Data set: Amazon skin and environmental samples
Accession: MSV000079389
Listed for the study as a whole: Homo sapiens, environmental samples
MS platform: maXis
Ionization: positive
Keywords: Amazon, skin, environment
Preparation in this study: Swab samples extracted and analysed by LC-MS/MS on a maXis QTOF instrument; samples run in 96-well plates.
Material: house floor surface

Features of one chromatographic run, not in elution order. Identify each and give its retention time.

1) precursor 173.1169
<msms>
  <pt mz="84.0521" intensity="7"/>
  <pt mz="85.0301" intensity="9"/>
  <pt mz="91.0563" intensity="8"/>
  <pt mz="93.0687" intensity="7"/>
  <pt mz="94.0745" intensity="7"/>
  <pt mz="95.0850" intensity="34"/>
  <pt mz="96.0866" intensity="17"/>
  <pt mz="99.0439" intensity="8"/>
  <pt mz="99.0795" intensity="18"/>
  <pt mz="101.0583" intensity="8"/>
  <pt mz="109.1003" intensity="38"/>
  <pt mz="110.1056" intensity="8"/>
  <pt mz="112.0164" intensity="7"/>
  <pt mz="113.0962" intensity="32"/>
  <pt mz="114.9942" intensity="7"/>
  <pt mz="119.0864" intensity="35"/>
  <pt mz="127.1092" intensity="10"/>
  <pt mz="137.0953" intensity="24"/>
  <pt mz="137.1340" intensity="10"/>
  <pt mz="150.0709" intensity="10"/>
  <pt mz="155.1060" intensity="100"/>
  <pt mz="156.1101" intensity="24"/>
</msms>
C9H17O3+; most likely C9H16O3 as [M+H]+. No structure assigned. Confidence 0.91. Observed at 230 s.
Chance of each structure for C9H16O3 [M+H]+: 4-oxononanoic acid, CCCCCC(=O)CCC(=O)O: 0.19; 6-(2-hydroxybutyl)oxan-2-one, CCC(O)CC1CCCC(=O)O1: 0.06; something else: 0.75

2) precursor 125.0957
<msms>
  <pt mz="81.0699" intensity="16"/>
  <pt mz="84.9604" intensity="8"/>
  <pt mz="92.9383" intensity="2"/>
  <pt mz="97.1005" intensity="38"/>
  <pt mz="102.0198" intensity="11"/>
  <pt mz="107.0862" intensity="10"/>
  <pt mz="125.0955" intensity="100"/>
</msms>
Composition C8H13O+; not identified further. Confidence 1.00. Observed at 220 s.
Chance of each structure for C8H12O [M+H]+: 2,4-dimethylhexa-1,4-dien-3-one, C=C(C)C(=O)C(C)=CC: 0.09; 2,6-Octadienal, CC=CCCC=CC=O: 0.03; something else: 0.88

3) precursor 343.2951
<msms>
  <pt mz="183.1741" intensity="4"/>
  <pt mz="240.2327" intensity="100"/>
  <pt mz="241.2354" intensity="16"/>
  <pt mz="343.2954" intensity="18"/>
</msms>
Composition C19H39N2O3+; not identified further. Likely class: Carboxylic acids and derivatives. Confidence 1.00. Observed at 297 s.

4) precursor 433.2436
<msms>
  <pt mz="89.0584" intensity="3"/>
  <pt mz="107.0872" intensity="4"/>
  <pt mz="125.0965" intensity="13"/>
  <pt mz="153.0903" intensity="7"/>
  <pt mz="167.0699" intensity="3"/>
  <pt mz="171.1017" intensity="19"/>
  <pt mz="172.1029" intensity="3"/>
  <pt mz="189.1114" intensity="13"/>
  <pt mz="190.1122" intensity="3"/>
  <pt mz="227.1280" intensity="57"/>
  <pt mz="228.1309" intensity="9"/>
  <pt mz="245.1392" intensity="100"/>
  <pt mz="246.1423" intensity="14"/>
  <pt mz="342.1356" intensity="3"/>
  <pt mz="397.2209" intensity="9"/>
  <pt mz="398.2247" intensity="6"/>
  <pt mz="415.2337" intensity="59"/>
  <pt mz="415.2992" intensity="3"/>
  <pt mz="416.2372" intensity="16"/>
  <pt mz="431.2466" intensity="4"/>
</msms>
Ion formula probably C21H37O9+. Observed at 276 s.

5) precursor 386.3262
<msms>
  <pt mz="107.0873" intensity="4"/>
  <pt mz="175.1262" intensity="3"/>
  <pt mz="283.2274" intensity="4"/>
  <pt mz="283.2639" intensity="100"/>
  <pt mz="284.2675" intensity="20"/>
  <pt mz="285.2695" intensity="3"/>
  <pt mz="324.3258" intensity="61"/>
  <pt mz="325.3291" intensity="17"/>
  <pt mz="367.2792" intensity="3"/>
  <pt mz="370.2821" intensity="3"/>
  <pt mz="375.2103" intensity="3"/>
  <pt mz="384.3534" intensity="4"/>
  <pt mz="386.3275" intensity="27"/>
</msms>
Composition C22H44NO4+; not identified further. Confidence 0.91. Observed at 391 s.

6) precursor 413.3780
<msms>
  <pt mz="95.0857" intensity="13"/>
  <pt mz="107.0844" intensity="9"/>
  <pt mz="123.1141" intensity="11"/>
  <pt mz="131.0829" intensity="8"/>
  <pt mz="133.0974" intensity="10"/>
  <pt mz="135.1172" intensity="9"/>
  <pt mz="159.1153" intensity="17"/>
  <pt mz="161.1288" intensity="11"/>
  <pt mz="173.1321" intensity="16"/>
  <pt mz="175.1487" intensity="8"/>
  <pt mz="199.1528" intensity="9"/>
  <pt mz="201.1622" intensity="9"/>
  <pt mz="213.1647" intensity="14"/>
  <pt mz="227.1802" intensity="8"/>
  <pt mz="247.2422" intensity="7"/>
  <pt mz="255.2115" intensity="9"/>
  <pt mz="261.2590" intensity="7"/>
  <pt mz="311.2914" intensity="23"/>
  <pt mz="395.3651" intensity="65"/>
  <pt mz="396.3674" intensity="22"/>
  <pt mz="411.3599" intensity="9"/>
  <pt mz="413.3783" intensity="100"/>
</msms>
Composition C29H49O+; not identified further. Likely class: Steroids and steroid derivatives. Confidence 1.00. Observed at 429 s.
Chance of each structure for C29H48O [M+H]+: C=C(C)C(CC)CCC(C)C1CCC2C3CC=C4CCCC(O)C4(C)C3CCC12C: 0.07; CCC(C=CC(C)C1CCC2C3CC=C4CCCC(O)C4(C)C3CCC12C)C(C)C: 0.06; something else: 0.87

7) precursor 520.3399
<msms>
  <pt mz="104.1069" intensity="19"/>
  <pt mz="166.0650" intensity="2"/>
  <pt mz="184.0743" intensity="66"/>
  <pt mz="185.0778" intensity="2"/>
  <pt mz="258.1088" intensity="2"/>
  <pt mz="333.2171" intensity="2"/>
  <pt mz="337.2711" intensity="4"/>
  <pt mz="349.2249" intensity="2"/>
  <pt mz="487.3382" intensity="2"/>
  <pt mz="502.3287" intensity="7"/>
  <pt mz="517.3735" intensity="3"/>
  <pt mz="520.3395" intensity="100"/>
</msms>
Lipid: LPC 18:2 (C26H50NO7P, [M+H]+). Observed at 360 s.

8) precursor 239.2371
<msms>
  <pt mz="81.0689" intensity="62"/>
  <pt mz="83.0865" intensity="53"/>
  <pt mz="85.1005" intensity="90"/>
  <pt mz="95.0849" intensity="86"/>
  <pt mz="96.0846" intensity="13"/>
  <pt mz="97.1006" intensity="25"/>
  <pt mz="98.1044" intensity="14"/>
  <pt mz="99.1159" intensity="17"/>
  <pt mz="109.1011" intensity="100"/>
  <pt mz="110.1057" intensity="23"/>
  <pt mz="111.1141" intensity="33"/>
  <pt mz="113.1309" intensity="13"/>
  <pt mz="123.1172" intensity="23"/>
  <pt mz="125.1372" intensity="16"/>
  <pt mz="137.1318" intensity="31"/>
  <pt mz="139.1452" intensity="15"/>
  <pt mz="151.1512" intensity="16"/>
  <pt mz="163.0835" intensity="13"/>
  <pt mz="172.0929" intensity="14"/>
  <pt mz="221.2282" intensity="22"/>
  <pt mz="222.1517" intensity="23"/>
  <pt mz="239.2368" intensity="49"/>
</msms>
Composition C16H31O+; not identified further. Confidence 0.99. Observed at 476 s.

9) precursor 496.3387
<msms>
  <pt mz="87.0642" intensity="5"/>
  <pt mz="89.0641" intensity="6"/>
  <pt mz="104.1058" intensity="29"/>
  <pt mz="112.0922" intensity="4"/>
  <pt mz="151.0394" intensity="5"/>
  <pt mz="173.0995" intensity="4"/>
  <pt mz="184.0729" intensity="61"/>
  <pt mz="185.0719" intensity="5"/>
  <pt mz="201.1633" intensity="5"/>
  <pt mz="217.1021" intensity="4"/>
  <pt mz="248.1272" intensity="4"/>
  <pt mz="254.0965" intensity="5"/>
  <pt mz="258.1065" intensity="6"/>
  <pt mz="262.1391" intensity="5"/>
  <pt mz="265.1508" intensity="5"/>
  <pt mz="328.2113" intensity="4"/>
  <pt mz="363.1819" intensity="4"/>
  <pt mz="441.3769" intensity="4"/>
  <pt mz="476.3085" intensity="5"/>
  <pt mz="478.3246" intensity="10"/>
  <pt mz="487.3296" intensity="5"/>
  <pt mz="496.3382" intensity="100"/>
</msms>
Peaks explained: 248.1272 C14H18NO3+, 201.1633 C15H21+, 184.0729 C5H15NO4P+, 151.0394 C8H7O3+. [M+H]+ of LPC 16:0, C24H50NO7P (rule-based lipid annotation). Branching and the place of the chain on the backbone are not determined. Observed at 373 s.

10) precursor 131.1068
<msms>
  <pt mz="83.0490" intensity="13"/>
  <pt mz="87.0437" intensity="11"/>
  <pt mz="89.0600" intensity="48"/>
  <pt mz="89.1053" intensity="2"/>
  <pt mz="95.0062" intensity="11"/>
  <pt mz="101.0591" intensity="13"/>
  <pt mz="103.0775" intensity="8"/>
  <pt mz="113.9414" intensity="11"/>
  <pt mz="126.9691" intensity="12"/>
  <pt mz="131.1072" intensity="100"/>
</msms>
Peaks explained: 101.0591 C5H9O2+, 87.0437 C4H7O2+, 83.0490 C5H7O+. C7H15O2+; most likely C7H14O2 as [M+H]+. No structure assigned. Likely class: Fatty Acyls. Confidence 0.96. Observed at 262 s.
Chance of each structure for C7H14O2 [M+H]+: Heptanoate, CCCCCCC(=O)O: 0.27; 2-methylhexanoic acid, CCCCC(C)C(=O)O: 0.10; CCCC(C)CC(=O)O: 0.07; CCC(C)CCC(=O)O: 0.06; Methyl hexanoate, CCCCCC(=O)OC: 0.06; something else: 0.44

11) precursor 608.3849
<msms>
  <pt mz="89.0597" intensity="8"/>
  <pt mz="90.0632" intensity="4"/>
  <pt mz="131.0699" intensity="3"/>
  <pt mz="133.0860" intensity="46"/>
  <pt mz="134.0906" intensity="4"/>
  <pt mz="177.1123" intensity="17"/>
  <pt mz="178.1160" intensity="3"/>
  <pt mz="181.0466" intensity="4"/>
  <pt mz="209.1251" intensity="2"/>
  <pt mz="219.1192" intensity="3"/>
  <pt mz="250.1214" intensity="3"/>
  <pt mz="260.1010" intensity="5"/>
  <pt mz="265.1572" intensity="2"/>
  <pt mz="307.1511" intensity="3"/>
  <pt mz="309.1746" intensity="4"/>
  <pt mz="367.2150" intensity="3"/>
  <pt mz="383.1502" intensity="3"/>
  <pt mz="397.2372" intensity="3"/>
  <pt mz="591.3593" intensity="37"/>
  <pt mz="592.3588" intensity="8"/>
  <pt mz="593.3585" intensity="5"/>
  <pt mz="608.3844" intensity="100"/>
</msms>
Fragment formulas: 591.3593 C26H55O14+, 177.1123 C8H17O4+, 133.0860 C6H13O3+, 89.0597 C4H9O2+. [M+NH4]+ of C26H54O14: HO-PEG13-OH, OCCOCCOCCOCCOCCOCCOCCOCCOCCOCCOCCOCCOCCO. Likely class: Organooxygen compounds. Confidence 1.00. Observed at 199 s.
Chance of each structure for C26H54O14 [M+NH4]+: HO-PEG13-OH, OCCOCCOCCOCCOCCOCCOCCOCCOCCOCCOCCOCCOCCO: 1.00; something else: 0.00

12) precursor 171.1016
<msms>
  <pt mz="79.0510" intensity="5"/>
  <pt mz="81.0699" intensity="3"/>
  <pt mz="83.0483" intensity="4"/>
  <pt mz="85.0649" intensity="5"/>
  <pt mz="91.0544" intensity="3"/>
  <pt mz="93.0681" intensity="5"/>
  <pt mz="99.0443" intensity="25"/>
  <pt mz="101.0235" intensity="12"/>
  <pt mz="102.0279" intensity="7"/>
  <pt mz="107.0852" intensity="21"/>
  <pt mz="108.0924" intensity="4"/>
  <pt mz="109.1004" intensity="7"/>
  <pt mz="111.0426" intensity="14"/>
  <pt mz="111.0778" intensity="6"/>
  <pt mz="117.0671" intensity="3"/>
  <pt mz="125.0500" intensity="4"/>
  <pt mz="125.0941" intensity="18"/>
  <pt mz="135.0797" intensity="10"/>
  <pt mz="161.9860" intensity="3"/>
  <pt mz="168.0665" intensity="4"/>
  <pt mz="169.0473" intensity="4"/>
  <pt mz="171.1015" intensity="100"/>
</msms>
C9H15O3+; most likely C9H14O3 as [M+H]+. No structure assigned. Confidence 0.91. Observed at 255 s.

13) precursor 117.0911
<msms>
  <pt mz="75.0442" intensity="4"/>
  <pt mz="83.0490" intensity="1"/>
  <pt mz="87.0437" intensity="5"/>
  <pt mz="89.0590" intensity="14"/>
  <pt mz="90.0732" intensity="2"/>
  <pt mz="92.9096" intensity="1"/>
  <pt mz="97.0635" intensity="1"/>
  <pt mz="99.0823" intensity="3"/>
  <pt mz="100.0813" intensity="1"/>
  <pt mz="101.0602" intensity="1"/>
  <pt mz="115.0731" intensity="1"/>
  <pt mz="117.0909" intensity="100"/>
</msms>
Main product ions: 89.0590 C4H9O2+, 87.0437 C4H7O2+, 83.0490 C5H7O+, 75.0442 C3H7O2+. C6H13O2+; most likely C6H12O2 as [M+H]+. No structure assigned. Likely class: Fatty Acyls. Confidence 0.95. Observed at 220 s.
Chance of each structure for C6H12O2 [M+H]+: hexanoate, CCCCCC(=O)O: 0.37; 4-Methylvaleric acid, CC(C)CCC(=O)O: 0.07; 2-Methylvaleric Acid, CCCC(C)C(=O)O: 0.04; 2,2-dimethylbutyric acid, CCC(C)(C)C(=O)O: 0.03; 2-ethylbutyric acid, CCC(CC)C(=O)O: 0.03; something else: 0.46
